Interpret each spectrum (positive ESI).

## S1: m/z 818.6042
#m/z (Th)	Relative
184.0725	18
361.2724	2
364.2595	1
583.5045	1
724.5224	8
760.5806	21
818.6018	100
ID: [M+H]+ of PC O-40:7, C48H84NO7P (rule-based lipid annotation). Only the total of carbons and double bonds is known. It comes off at 6.8 min.
Peak formulas, by exact mass: 184.0725: C5H15NO4P+; 361.2724: C23H37O3+; 364.2595: C18H39NO4P+; 583.5045: C39H67O3+; 724.5224: C41H75NO7P+ loss of C7H10; 818.6018: C48H85NO7P+ precursor

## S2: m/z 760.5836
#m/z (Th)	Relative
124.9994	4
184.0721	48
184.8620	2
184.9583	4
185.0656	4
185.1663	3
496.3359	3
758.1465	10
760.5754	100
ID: Lipid: PC 34:1 (C42H82NO8P, [M+H]+). Sum composition; the individual chains are not resolved. It comes off at 6.9 min.
Peak formulas, by exact mass: 124.9994: C2H6O4P+; 184.0721: C5H15NO4P+; 496.3359: C24H51NO7P+; 760.5754: C42H83NO8P+ precursor

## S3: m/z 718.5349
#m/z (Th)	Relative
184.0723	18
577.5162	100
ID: Composition C39H77NO8P+; not identified further. It comes off at 6.9 min.
Peak formulas, by exact mass: 184.0723: C5H15NO4P+; 577.5162: C37H69O4+

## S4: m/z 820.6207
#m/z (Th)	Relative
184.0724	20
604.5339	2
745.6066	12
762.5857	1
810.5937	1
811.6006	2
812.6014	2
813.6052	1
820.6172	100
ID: Level 3: PC O-40:6 | C48H86NO7P | [M+H]+. It comes off at 7.0 min.
Peak formulas, by exact mass: 184.0724: C5H15NO4P+; 820.6172: C48H87NO7P+ precursor

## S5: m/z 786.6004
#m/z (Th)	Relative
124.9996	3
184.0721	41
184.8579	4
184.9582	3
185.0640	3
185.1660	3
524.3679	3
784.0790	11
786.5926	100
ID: Lipid: PC 36:2 (C44H84NO8P, [M+H]+). Sum composition; the individual chains are not resolved. It comes off at 7.1 min.
Peak formulas, by exact mass: 124.9996: C2H6O4P+; 184.0721: C5H15NO4P+; 524.3679: C26H55NO7P+; 786.5926: C44H85NO8P+ precursor

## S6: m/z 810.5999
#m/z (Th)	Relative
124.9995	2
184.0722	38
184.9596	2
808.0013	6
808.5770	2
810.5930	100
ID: [M+H]+ of PC 38:4, C46H84NO8P (rule-based lipid annotation). Only the total of carbons and double bonds is known. It comes off at 7.1 min.
Peak formulas, by exact mass: 124.9995: C2H6O4P+; 184.0722: C5H15NO4P+; 810.5930: C46H85NO8P+ precursor

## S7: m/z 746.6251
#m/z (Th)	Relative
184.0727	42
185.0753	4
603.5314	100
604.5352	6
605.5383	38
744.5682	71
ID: No confident match or formula. It comes off at 7.1 min.

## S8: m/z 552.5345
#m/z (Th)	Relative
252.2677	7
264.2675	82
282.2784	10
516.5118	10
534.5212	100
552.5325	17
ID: [M+H]+ of Cer 18:1;O2/17:0, C35H69NO3 (rule-based lipid annotation). Double-bond positions are not determined. It comes off at 7.3 min.
Peak formulas, by exact mass: 252.2677: C17H34N+; 264.2675: C18H34N+; 282.2784: C18H36NO+; 516.5118: C35H66NO+ loss of 2 H2O; 534.5212: C35H68NO2+ loss of H2O; 552.5325: C35H70NO3+ precursor

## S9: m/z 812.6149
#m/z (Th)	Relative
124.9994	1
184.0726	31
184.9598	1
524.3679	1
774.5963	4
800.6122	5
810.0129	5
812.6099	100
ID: Level 3: PC 38:3 | C46H86NO8P | [M+H]+. It comes off at 7.4 min.
Peak formulas, by exact mass: 124.9994: C2H6O4P+; 184.0726: C5H15NO4P+; 524.3679: C26H55NO7P+; 774.5963: C43H85NO8P+ loss of C3H2; 812.6099: C46H87NO8P+ precursor

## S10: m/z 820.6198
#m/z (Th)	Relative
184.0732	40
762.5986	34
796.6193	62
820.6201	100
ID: Level 3: PC O-40:6 | C48H86NO7P | [M+H]+. Only the total of carbons and double bonds is known. It comes off at 7.5 min.
Peak formulas, by exact mass: 184.0732: C5H15NO4P+; 820.6201: C48H87NO7P+ precursor

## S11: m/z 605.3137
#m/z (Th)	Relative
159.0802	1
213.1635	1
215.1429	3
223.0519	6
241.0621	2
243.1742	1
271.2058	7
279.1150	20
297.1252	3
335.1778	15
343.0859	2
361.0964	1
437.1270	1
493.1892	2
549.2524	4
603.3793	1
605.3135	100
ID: [M+H]+ of Bis (2,4-di-tert-butylphenyl) pentaerythritol diphosphite (C33H50O6P2); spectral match. CC(C)(C)c1ccc(OP2OCC3(CO2)COP(Oc2ccc(C(C)(C)C)cc2C(C)(C)C)OC3)c(C(C)(C)C)c1. It comes off at 7.5 min.
Peak formulas, by exact mass: 159.0802: C11H11O+; 213.1635: C16H21+; 215.1429: C15H19O+; 223.0519: C11H12O3P+; 243.1742: C17H23O+; 271.2058: C19H27O+; 335.1778: C19H28O3P+; 605.3135: C33H51O6P2+ precursor

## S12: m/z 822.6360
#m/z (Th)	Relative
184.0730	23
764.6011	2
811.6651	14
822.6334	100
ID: Lipid: PC O-40:5 (C48H88NO7P, [M+H]+). It comes off at 7.5 min.
Peak formulas, by exact mass: 184.0730: C5H15NO4P+; 764.6011: C46H85O6P+•; 822.6334: C48H89NO7P+ precursor

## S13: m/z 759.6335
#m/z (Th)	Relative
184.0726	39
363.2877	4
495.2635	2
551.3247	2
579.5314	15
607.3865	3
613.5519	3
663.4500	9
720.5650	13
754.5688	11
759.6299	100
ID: SM 38:1;O2, C43H87N2O6P, [M+H]+; sphingomyelin by its class-specific fragments. Sum composition; the individual chains are not resolved. It comes off at 7.6 min.
Peak formulas, by exact mass: 184.0726: C5H15NO4P+; 363.2877: C23H39O3+; 759.6299: C43H88N2O6P+ precursor

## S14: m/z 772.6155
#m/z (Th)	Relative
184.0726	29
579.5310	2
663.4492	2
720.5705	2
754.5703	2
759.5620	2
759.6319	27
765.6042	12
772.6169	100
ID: Level 3: PC O-36:2 | C44H86NO7P | [M+H]+. Only the total of carbons and double bonds is known. It comes off at 7.6 min.
Peak formulas, by exact mass: 184.0726: C5H15NO4P+; 579.5310: C37H71O4+; 720.5705: C43H79NO5P+ loss of CH8O2; 772.6169: C44H87NO7P+ precursor

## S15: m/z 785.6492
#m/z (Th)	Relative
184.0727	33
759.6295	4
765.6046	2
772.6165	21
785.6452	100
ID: Level 3: SM 40:2;O2 | C45H89N2O6P | [M+H]+. Sum composition; the individual chains are not resolved. It comes off at 7.6 min.
Peak formulas, by exact mass: 184.0727: C5H15NO4P+; 785.6452: C45H90N2O6P+ precursor

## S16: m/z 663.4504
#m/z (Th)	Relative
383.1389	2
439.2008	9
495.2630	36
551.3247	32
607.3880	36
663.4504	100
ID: [M+H]+ of Tris(2,4-di-tert-butylphenyl)phosphate (C42H63O4P); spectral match. CC(C)(C)c1ccc(OP(=O)(Oc2ccc(C(C)(C)C)cc2C(C)(C)C)Oc2ccc(C(C)(C)C)cc2C(C)(C)C)c(C(C)(C)C)c1 No standard was run, so an isomer is possible. It comes off at 7.7 min.
Peak formulas, by exact mass: 383.1389: C22H24O4P+; 439.2008: C26H32O4P+; 495.2630: C30H40O4P+; 551.3247: C34H48O4P+; 607.3880: C38H56O4P+ loss of C4H8; 663.4504: C42H64O4P+ precursor

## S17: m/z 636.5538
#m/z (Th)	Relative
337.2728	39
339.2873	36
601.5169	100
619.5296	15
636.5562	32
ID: Lipid: DG 18:1_18:2 (C39H70O5, [M+NH4]+). Chain lengths come from the fragments; sn-positions and double-bond positions are open. It comes off at 7.8 min.
Peak formulas, by exact mass: 337.2728: C21H37O3+; 339.2873: C21H39O3+; 601.5169: C39H69O4+ loss of H2O + NH3; 619.5296: C39H71O5+ loss of NH3; 636.5562: C39H74NO5+ precursor

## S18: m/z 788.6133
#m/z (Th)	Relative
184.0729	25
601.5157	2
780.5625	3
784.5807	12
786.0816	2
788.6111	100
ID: Lipid: PC 36:1 (C44H86NO8P, [M+H]+). It comes off at 7.8 min.
Peak formulas, by exact mass: 184.0729: C5H15NO4P+; 788.6111: C44H87NO8P+ precursor

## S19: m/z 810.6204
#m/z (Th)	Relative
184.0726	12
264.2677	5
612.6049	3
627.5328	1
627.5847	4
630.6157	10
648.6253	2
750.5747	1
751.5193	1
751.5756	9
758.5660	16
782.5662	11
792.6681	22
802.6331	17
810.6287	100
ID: Not annotated. It comes off at 7.9 min.

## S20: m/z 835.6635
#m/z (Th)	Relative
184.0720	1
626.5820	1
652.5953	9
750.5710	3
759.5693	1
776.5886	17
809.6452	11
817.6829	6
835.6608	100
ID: C47H93N2NaO6P+; most likely C47H93N2O6P as [M+Na]+. No structure assigned. It comes off at 8.0 min.
Peak formulas, by exact mass: 750.5710: C42H82NNaO6P+ loss of C5H11N; 776.5886: C44H84NNaO6P+ loss of C3H9N; 809.6452: C45H91N2NaO6P+ loss of C2H2; 835.6608: C47H93N2NaO6P+ precursor

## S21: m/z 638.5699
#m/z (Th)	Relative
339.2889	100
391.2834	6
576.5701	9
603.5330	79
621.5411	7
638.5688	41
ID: diacylglycerol; DG 18:1_18:1; C39H72O5; [M+NH4]+. It comes off at 8.1 min.
Peak formulas, by exact mass: 339.2889: C21H39O3+; 576.5701: C38H74NO2+ loss of CH2O3; 603.5330: C39H71O4+ loss of H2O + NH3; 621.5411: C39H73O5+ loss of NH3; 638.5688: C39H76NO5+ precursor

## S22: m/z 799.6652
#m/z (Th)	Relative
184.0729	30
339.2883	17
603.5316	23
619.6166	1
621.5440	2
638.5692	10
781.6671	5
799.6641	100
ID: Level 3: SM 41:2;O2 | C46H91N2O6P | [M+H]+. Only the total of carbons and double bonds is known. It comes off at 8.1 min.
Peak formulas, by exact mass: 184.0729: C5H15NO4P+; 339.2883: C21H39O3+; 619.6166: C45H79+; 799.6641: C46H92N2O6P+ precursor

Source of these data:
Source: Homo sapiens
Material: plasma
Study: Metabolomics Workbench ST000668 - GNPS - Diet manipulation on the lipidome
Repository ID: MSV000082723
